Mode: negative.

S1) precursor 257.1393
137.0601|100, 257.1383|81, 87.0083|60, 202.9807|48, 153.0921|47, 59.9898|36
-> The ion is C13H21O5-. (p = 0.92). Observed at 1649 s. Energy setting: 30.
Peak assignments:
- m/z 257.1383 C13H21O5- precursor
- m/z 153.0921 C9H13O2- (loss of C4H8O3)
- m/z 137.0601 C8H9O2- (loss of C5H12O3)
- m/z 87.0083 C3H3O3- (loss of C10H18O2)

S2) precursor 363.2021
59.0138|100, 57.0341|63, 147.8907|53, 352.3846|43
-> The ion is C17H31O8-. (p = 0.90). Observed at 1652 s. Energy setting: 30.
Peak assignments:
- m/z 59.0138 C2H3O2-
- m/z 57.0341 C3H5O-

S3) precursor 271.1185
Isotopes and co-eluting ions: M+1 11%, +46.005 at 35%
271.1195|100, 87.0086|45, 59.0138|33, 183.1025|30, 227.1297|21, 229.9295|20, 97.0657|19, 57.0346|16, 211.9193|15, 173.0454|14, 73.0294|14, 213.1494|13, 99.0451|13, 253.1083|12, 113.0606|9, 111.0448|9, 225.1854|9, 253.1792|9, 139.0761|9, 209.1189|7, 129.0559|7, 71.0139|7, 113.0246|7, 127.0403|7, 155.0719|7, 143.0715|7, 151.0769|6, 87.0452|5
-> The ion is C13H19O6-. (p = 0.97). Observed at 1652 s. Energy setting: 30.
Peak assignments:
- m/z 271.1195 C13H19O6- precursor
- m/z 253.1083 C13H17O5- (loss of H2O)
- m/z 227.1297 C12H19O4- (loss of CO2)
- m/z 209.1189 C12H17O3- (loss of CH2O3)
- m/z 183.1025 C10H15O3- (loss of C3H4O3)
- m/z 173.0454 C7H9O5- (loss of C6H10O)
- m/z 155.0719 C8H11O3- (loss of C5H8O3)
- m/z 151.0769 C9H11O2- (loss of C4H8O4)
- m/z 143.0715 C7H11O3- (loss of C6H8O3)
- m/z 139.0761 C8H11O2- (loss of C5H8O4)
- m/z 129.0559 C6H9O3- (loss of C7H10O3)
- m/z 127.0403 C6H7O3- (loss of C7H12O3)
- m/z 113.0606 C6H9O2- (loss of C7H10O4)
- m/z 113.0246 C5H5O3- (loss of C8H14O3)
- m/z 111.0448 C6H7O2- (loss of C7H12O4)
- m/z 99.0451 C5H7O2- (loss of C8H12O4)
- m/z 97.0657 C6H9O- (loss of C7H10O5)
- m/z 87.0452 C4H7O2- (loss of C9H12O4)
- m/z 87.0086 C3H3O3- (loss of C10H16O3)
- m/z 73.0294 C3H5O2- (loss of C10H14O4)
- m/z 71.0139 C3H3O2-
- m/z 59.0138 C2H3O2-
- m/z 57.0346 C3H5O-

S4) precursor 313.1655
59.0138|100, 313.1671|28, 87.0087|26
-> The ion is C16H25O6-. (p = 0.97). Observed at 1653 s. Energy setting: 30.
Peak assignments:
- m/z 313.1671 C16H25O6- precursor
- m/z 87.0087 C3H3O3-
- m/z 59.0138 C2H3O2-

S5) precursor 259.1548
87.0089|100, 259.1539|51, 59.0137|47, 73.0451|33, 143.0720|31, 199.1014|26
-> The ion is C13H23O5-. (p = 0.96). Observed at 1654 s. Energy setting: 30.
Peak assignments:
- m/z 259.1539 C13H23O5- precursor
- m/z 143.0720 C7H11O3- (loss of C6H12O2)
- m/z 87.0089 C3H3O3- (loss of C10H20O2)
- m/z 59.0137 C2H3O2-

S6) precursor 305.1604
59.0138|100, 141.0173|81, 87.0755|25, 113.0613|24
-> The ion is C14H25O7-. This ion alone may not settle the call. (p = 0.94). Observed at 1648 s. Energy setting: 30.
Peak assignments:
- m/z 113.0613 C6H9O2- (loss of C8H16O5)
- m/z 59.0138 C2H3O2-

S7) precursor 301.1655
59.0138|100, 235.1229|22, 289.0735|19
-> The ion is C15H25O6-. (p = 0.90). Observed at 1649 s. Energy setting: 30.
Peak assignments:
- m/z 59.0138 C2H3O2-

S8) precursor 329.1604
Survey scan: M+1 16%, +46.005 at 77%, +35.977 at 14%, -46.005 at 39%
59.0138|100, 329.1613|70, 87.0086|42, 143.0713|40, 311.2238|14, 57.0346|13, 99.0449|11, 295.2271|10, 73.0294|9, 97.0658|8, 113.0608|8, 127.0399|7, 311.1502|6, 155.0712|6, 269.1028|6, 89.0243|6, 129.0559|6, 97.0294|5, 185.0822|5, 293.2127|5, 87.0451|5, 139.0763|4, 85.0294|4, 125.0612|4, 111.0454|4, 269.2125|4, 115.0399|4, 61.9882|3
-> The ion is C16H25O7-. (p = 0.98). Observed at 1653 s. Energy setting: 30.
Peak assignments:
- m/z 329.1613 C16H25O7- precursor
- m/z 311.1502 C16H23O6- (loss of H2O)
- m/z 269.1028 C13H17O6- (loss of C3H8O)
- m/z 185.0822 C9H13O4- (loss of C7H12O3)
- m/z 155.0712 C8H11O3- (loss of C8H14O4)
- m/z 143.0713 C7H11O3- (loss of C9H14O4)
- m/z 139.0763 C8H11O2- (loss of C8H14O5)
- m/z 129.0559 C6H9O3-
- m/z 127.0399 C6H7O3-
- m/z 125.0612 C7H9O2-
- m/z 113.0608 C6H9O2-
- m/z 111.0454 C6H7O2-
- m/z 99.0449 C5H7O2-
- m/z 97.0658 C6H9O-
- m/z 97.0294 C5H5O2-
- m/z 89.0243 C3H5O3-
- m/z 87.0451 C4H7O2-
- m/z 87.0086 C3H3O3-
- m/z 85.0294 C4H5O2-
- m/z 73.0294 C3H5O2-
- m/z 59.0138 C2H3O2-
- m/z 57.0346 C3H5O-

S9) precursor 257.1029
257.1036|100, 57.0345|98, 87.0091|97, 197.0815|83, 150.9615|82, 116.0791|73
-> The ion is C12H17O6-. (p = 0.97). Observed at 1651 s. Energy setting: 30.
Peak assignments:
- m/z 257.1036 C12H17O6- precursor
- m/z 197.0815 C10H13O4- (loss of C2H4O2)
- m/z 87.0091 C3H3O3- (loss of C9H14O3)
- m/z 57.0345 C3H5O-

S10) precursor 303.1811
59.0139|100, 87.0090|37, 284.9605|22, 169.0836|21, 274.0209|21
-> The ion is C15H27O6-. (p = 0.92). Observed at 1652 s. Energy setting: 30.
Peak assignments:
- m/z 87.0090 C3H3O3-
- m/z 59.0139 C2H3O2-

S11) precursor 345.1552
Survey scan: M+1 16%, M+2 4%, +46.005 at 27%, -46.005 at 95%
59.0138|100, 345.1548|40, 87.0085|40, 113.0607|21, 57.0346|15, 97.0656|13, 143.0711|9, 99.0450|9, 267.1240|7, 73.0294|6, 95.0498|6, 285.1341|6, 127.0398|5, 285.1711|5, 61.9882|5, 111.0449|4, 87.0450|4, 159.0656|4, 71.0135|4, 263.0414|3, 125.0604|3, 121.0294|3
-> The ion is C16H25O8-. (p = 0.97). Observed at 1650 s. Energy setting: 30.
Peak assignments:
- m/z 345.1548 C16H25O8- precursor
- m/z 285.1341 C14H21O6- (loss of C2H4O2)
- m/z 267.1240 C14H19O5- (loss of C2H6O3)
- m/z 143.0711 C7H11O3-
- m/z 127.0398 C6H7O3-
- m/z 113.0607 C6H9O2-
- m/z 111.0449 C6H7O2-
- m/z 99.0450 C5H7O2-
- m/z 97.0656 C6H9O-
- m/z 95.0498 C6H7O-
- m/z 87.0450 C4H7O2-
- m/z 87.0085 C3H3O3-
- m/z 73.0294 C3H5O2-
- m/z 59.0138 C2H3O2-
- m/z 57.0346 C3H5O-

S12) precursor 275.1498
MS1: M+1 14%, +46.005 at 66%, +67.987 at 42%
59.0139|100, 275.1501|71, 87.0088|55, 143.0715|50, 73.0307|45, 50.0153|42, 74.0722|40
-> The ion is C13H23O6-. (p = 0.99). Observed at 1652 s. Energy setting: 30.
Peak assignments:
- m/z 275.1501 C13H23O6- precursor
- m/z 143.0715 C7H11O3- (loss of C6H12O3)
- m/z 87.0088 C3H3O3- (loss of C10H20O3)
- m/z 59.0139 C2H3O2-
- m/z 50.0153 C4H2-•

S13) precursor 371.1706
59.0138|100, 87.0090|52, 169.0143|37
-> The ion is C18H27O8-. (p = 0.98). Observed at 1654 s. Energy setting: 30.
Peak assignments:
- m/z 169.0143 C7H5O5-
- m/z 87.0090 C3H3O3-
- m/z 59.0138 C2H3O2-

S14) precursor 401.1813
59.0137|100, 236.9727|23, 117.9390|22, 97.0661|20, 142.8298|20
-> The ion is C19H29O9-. (p = 0.92). Observed at 1653 s. Energy setting: 30.
Peak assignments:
- m/z 97.0661 C6H9O-
- m/z 59.0137 C2H3O2-

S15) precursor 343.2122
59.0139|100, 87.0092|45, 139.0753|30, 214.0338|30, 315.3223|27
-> The ion is C18H31O6-. (p = 0.95). Observed at 1653 s. Energy setting: 30.
Peak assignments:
- m/z 87.0092 C3H3O3-
- m/z 59.0139 C2H3O2-

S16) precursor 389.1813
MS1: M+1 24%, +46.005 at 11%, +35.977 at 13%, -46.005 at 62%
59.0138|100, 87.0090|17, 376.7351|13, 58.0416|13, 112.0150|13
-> The ion is C18H29O9-. (p = 0.93). Observed at 1649 s. Energy setting: 30.
Peak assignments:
- m/z 87.0090 C3H3O3-
- m/z 59.0138 C2H3O2-

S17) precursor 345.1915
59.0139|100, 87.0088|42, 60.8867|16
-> The ion is C17H29O7-. (p = 0.95). Observed at 1652 s. Energy setting: 30.
Peak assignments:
- m/z 87.0088 C3H3O3-
- m/z 59.0139 C2H3O2-

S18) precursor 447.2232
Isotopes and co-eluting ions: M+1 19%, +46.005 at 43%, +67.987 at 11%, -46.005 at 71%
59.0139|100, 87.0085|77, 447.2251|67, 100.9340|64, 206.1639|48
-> The ion is C21H35O10-. (p = 0.91). Observed at 1653 s. Energy setting: 30.
Peak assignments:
- m/z 447.2251 C21H35O10- precursor
- m/z 87.0085 C3H3O3-
- m/z 59.0139 C2H3O2-

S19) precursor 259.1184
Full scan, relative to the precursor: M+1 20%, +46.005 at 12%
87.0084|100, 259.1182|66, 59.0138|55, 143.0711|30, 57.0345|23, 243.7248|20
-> The ion is C12H19O6-. (p = 0.99). Observed at 1649 s. Energy setting: 30.
Peak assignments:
- m/z 259.1182 C12H19O6- precursor
- m/z 143.0711 C7H11O3- (loss of C5H8O3)
- m/z 87.0084 C3H3O3- (loss of C9H16O3)
- m/z 59.0138 C2H3O2-
- m/z 57.0345 C3H5O-

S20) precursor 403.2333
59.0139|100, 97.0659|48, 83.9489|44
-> The ion is C20H35O8-. (p = 0.94). Observed at 1654 s. Energy setting: 30.
Peak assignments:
- m/z 97.0659 C6H9O-
- m/z 59.0139 C2H3O2-

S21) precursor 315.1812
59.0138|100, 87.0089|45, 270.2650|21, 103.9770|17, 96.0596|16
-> The ion is C16H27O6-. (p = 0.97). Observed at 1652 s. Energy setting: 30.
Peak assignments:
- m/z 87.0089 C3H3O3-
- m/z 59.0138 C2H3O2-

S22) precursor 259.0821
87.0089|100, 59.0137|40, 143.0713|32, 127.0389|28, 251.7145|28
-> The ion is C11H15O7-. (p = 0.97). Observed at 1653 s. Energy setting: 30.
Peak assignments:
- m/z 143.0713 C7H11O3- (loss of C4H4O4)
- m/z 87.0089 C3H3O3- (loss of C8H12O4)
- m/z 59.0137 C2H3O2-
Ranked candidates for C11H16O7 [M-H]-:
- CCCCC(=O)OCC(O)C1OC(=O)C(O)=C1O, p=0.08
- C=C(CCCCOC(=O)C(O)CC(=O)O)C(=O)O, p=0.07
- none of these, p=0.85

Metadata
Organism: Caenorhabditis elegans
MS platform: Thermo Orbitrap ID-X Tribrid
Preparation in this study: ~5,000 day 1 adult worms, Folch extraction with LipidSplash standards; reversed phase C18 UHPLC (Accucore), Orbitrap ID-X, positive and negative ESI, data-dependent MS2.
Time: day 1 adult
Genotype: wild type
Material: whole worms (day 1 adults)
Method: negative mode lipidomics, C18
Medium: NGM plates with OP50, 51 mM NaCl
Dataset: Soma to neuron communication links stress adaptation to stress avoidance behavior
